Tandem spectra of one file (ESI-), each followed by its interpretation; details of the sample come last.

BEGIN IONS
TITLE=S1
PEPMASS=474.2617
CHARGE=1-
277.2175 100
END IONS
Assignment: Level 3: LPE 18:3 | C23H42NO7P | [M-H]-. RT 73.9 min. Collision energy 35.
Annotated peaks: 277.2175 C18H29O2-

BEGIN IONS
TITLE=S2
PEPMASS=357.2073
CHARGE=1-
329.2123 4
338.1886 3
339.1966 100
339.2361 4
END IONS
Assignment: Likely formula C22H30O4 ([M-H]-, ion C22H29O4-). (p = 0.99). RT 78.8 min. Collision energy 35.
Annotated peaks: 329.2123 C21H29O3- (loss of CO) | 339.1966 C22H27O3- (loss of H2O)

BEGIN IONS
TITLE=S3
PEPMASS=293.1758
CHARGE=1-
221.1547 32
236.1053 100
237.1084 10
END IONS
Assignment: Likely formula C17H26O4 ([M-H]-, ion C17H25O4-). (p = 0.97). RT 74.2 min. Collision energy 35.
Annotated peaks: 221.1547 C14H21O2- (loss of C3H4O2) | 236.1053 C13H16O4-•

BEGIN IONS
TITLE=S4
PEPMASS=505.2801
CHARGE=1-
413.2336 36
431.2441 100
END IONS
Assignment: The ion is C28H41O8-. (p = 0.98). RT 78.2 min. Collision energy 35.
Annotated peaks: 413.2336 C25H33O5- (loss of C3H8O3) | 431.2441 C25H35O6- (loss of C3H6O2)

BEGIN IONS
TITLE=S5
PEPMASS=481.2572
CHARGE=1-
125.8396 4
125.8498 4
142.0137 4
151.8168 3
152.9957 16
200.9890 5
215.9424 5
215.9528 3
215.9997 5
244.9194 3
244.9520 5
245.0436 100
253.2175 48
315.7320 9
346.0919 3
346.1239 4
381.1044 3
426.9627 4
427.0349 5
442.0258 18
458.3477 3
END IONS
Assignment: Level 3: LPG 16:1 | C22H43O9P | [M-H]-. RT 66.4 min. Collision energy 35.
Annotated peaks: 152.9957 C3H6O5P- | 245.0436 C6H14O8P- | 253.2175 C16H29O2-

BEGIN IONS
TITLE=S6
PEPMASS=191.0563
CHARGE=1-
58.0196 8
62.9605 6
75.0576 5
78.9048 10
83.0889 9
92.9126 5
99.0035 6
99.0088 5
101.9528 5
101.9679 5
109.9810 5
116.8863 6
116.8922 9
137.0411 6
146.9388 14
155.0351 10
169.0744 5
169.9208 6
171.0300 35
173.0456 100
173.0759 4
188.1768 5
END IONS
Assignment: Likely formula C7H12O6 ([M-H]-, ion C7H11O6-). (p = 0.95). RT 72.7 min. Collision energy 35.
Candidates for C7H12O6 [M-H]-, with the chance of each: Quinic acid, O=C(O)C1(O)CC(O)C(O)C(O)C1: 32% | not listed: 68%
Annotated peaks: 99.0088 C4H3O3- (loss of C3H8O3) | 155.0351 C7H7O4- (loss of 2 H2O) | 173.0456 C7H9O5- (loss of H2O)

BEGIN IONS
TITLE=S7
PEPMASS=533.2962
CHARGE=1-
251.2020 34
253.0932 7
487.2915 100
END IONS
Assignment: The ion is C26H45O11-. (p = 0.97). RT 77.9 min. Collision energy 35.
Annotated peaks: 251.2020 C16H27O2- | 253.0932 C9H17O8- | 487.2915 C25H43O9- (loss of CH2O2)

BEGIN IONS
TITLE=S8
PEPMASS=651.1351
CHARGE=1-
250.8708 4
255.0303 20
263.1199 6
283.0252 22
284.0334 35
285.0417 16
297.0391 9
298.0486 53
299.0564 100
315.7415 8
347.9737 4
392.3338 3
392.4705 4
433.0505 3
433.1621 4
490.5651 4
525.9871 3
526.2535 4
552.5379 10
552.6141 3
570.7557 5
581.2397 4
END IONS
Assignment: The ion is C32H27O15-. (p = 0.91). RT 61.2 min. Collision energy 35.
Annotated peaks: 284.0334 C15H8O6-• | 285.0417 C15H9O6- | 298.0486 C16H10O6-• | 299.0564 C16H11O6-

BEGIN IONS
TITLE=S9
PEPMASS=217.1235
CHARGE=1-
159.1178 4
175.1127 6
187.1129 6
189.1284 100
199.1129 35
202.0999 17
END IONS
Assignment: Likely formula C14H18O2 ([M-H]-, ion C14H17O2-). (p = 0.99). RT 71.3 min. Collision energy 35.
Annotated peaks: 159.1178 C12H15- (loss of C2H2O2) | 175.1127 C12H15O- (loss of C2H2O) | 187.1129 C13H15O- (loss of CH2O) | 189.1284 C13H17O- (loss of CO) | 199.1129 C14H15O- (loss of H2O) | 202.0999 C13H14O2-•

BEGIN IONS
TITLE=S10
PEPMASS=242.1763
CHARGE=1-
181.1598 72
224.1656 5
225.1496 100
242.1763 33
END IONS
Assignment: Likely formula C13H25NO3 ([M-H]-, ion C13H24NO3-). (p = 1.00). RT 62.8 min. Collision energy 35.
Candidates for C13H25NO3 [M-H]-, with the chance of each: 13-amino-13-oxotridecanoic acid, NC(=O)CCCCCCCCCCCC(=O)O (in silico): 17% | not listed: 83%
Annotated peaks: 181.1598 C12H21O- (loss of CH3NO2) | 224.1656 C13H22NO2- (loss of H2O) | 225.1496 C13H21O3- (loss of NH3) | 242.1763 C13H24NO3- precursor

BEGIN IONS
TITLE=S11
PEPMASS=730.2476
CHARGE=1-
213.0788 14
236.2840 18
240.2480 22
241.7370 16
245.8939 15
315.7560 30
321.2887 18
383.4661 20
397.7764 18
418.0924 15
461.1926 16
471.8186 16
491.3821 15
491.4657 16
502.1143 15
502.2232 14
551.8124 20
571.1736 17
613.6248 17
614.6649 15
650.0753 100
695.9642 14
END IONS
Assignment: No annotation. RT 76.2 min. Collision energy 35.

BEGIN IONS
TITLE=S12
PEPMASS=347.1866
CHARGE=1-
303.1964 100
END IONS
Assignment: Likely formula C20H28O5 ([M-H]-, ion C20H27O5-). (p = 0.98). RT 72.0 min. Collision energy 35.
Annotated peaks: 303.1964 C19H27O3- (loss of CO2)

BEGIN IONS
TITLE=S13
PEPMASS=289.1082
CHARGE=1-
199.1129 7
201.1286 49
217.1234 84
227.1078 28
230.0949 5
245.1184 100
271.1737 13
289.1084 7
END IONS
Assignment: Likely formula C16H18O5 ([M-H]-, ion C16H17O5-). (p = 0.85). RT 70.9 min. Collision energy 35.
Candidates for C16H18O5 [M-H]-, with the chance of each: Yukonin, CC12CCCC3(C)C4=CC(=O)OC(O)C4=CC(OC1=O)C23: 10% | C=C1C(=O)OC2C1CCCC1(C)OC13C=CC(=O)OC23C: 4% | not listed: 86%
Annotated peaks: 199.1129 C14H15O- (loss of C2H2O4) | 201.1286 C14H17O- (loss of C2O4) | 217.1234 C14H17O2- (loss of C2O3) | 227.1078 C15H15O2- (loss of CH2O3) | 245.1184 C15H17O3- (loss of CO2) | 289.1084 C16H17O5- precursor

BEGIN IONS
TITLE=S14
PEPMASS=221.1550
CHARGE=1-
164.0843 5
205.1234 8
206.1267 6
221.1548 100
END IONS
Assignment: Likely formula C14H22O2 ([M-H]-, ion C14H21O2-). (p = 0.99). RT 74.4 min. Collision energy 35.
Candidates for C14H22O2 [M-H]-, with the chance of each: 2,5-Di-tert-butylhydroquinone, CC(C)(C)c1cc(O)c(C(C)(C)C)cc1O: 33% | 2,6-Di-tert-butylhydroquinone, CC(C)(C)c1cc(O)cc(C(C)(C)C)c1O: 21% | 3,5-ditert-butylbenzene-1,2-diol, CC(C)(C)c1cc(O)c(O)c(C(C)(C)C)c1: 5% | not listed: 41%
Annotated peaks: 164.0843 C10H12O2-• | 205.1234 C13H17O2- (loss of CH4) | 221.1548 C14H21O2- precursor

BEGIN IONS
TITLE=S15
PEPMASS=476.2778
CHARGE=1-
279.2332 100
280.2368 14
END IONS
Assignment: Likely formula C23H44NO7P ([M-H]-, ion C23H43NO7P-). Likely class: Glycerophospholipids. (p = 0.99). RT 78.3 min. Collision energy 35.
Annotated peaks: 279.2332 C18H31O2-

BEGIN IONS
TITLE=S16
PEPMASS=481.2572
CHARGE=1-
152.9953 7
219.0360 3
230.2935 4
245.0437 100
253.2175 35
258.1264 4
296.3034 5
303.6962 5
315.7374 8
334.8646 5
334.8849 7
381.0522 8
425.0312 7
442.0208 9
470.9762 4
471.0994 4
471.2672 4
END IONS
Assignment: lysophosphatidylglycerol; LPG 16:1; C22H43O9P; [M-H]-. RT 67.4 min. Collision energy 35.
Annotated peaks: 152.9953 C3H6O5P- | 245.0437 C6H14O8P- | 253.2175 C16H29O2-

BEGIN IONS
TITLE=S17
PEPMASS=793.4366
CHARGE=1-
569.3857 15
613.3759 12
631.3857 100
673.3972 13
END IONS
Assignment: Tentative: Wedelin (C42H66O14, [M-H]-), CC1(C)CCC2(C(=O)OC3OC(CO)C(O)C(O)C3O)CCC3(C)C(=CCC4C5(C)CCC(OC6OC(C(=O)O)C(O)C(O)C6O)C(C)(C)C5CCC43C)C2C1, or a close isomer. RT 61.8 min. Collision energy 35.
Annotated peaks: 569.3857 C35H53O6- | 613.3759 C36H53O8- | 631.3857 C36H55O9- | 673.3972 C38H57O10-

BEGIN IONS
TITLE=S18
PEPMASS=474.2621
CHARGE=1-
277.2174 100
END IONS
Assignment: [M-H]- of LPE 18:3, C23H42NO7P (rule-based lipid annotation). RT 75.1 min. Collision energy 35.
Annotated peaks: 277.2174 C18H29O2-

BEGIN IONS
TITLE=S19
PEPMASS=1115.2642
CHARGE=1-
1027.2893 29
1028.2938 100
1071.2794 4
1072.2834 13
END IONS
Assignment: Unassigned. RT 60.1 min. Collision energy 35.

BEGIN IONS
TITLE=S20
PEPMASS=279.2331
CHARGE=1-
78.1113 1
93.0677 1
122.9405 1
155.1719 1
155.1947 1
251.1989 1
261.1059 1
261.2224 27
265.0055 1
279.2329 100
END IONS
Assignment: The ion is C18H31O2-. (p = 0.91). RT 78.5 min. Collision energy 35.
Annotated peaks: 261.2224 C18H29O- (loss of H2O) | 279.2329 C18H31O2- precursor

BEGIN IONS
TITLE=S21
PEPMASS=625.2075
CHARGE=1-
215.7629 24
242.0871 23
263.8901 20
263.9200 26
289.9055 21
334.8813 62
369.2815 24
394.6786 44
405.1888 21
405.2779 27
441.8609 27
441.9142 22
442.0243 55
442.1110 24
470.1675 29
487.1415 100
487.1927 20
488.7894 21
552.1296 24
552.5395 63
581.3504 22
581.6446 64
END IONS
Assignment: No annotation. RT 79.0 min. Collision energy 35.

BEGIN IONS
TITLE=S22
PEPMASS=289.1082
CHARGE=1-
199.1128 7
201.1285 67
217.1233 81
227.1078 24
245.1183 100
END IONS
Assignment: Likely formula C16H18O5 ([M-H]-, ion C16H17O5-). (p = 0.83). RT 71.9 min. Collision energy 35.
Candidates for C16H18O5 [M-H]-, with the chance of each: Yukonin, CC12CCCC3(C)C4=CC(=O)OC(O)C4=CC(OC1=O)C23: 6% | C=C1C(=O)OC2C1CCCC1(C)OC13C=CC(=O)OC23C: 4% | not listed: 90%
Annotated peaks: 199.1128 C14H15O- (loss of C2H2O4) | 201.1285 C14H17O- (loss of C2O4) | 217.1233 C14H17O2- (loss of C2O3) | 227.1078 C15H15O2- (loss of CH2O3) | 245.1183 C15H17O3- (loss of CO2)

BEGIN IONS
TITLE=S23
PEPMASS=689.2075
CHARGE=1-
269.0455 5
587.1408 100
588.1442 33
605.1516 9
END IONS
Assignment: No annotation. RT 58.8 min. Collision energy 35.

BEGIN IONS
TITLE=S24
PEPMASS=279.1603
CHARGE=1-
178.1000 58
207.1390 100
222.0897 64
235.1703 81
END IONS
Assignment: Likely formula C16H24O4 ([M-H]-, ion C16H23O4-). (p = 0.97). RT 78.0 min. Collision energy 35.
Annotated peaks: 178.1000 C11H14O2-• | 207.1390 C13H19O2- (loss of C3H4O2) | 222.0897 C12H14O4-• | 235.1703 C15H23O2- (loss of CO2)

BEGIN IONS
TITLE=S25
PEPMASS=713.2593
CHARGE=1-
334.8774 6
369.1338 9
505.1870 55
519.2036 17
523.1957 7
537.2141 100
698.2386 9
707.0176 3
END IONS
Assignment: Likely formula C40H42O12 ([M-H]-, ion C40H41O12-). (p = 0.91). RT 76.9 min. Collision energy 35.
Candidates for C40H42O12 [M-H]-, with the chance of each: COc1cc(C=CC(=O)OCC(Cc2ccc(O)c(OC)c2)C(COC(=O)C=Cc2ccc(O)c(OC)c2)Cc2ccc(O)c(OC)c2)ccc1O: 47% | COc1ccc(C=CC(=O)OCC(Cc2ccc(O)c(OC)c2)C(COC(=O)C=Cc2ccc(O)c(OC)c2)Cc2ccc(O)c(OC)c2)cc1O: 4% | not listed: 49%
Annotated peaks: 369.1338 C21H21O6- | 505.1870 C29H29O8- | 519.2036 C30H31O8- | 523.1957 C29H31O9- | 537.2141 C30H33O9-

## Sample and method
Listed for the study as a whole: Petroselinum crispum, blank sample
MS platform: LTQ-FT (Thermo Fisher Scientific)
This injection: tissue: shoot; treatment: greenhouse grown; cultivar: Paramount; organism: Petroselinum crispum
Project: LC-MS analysis of parsley
Accession: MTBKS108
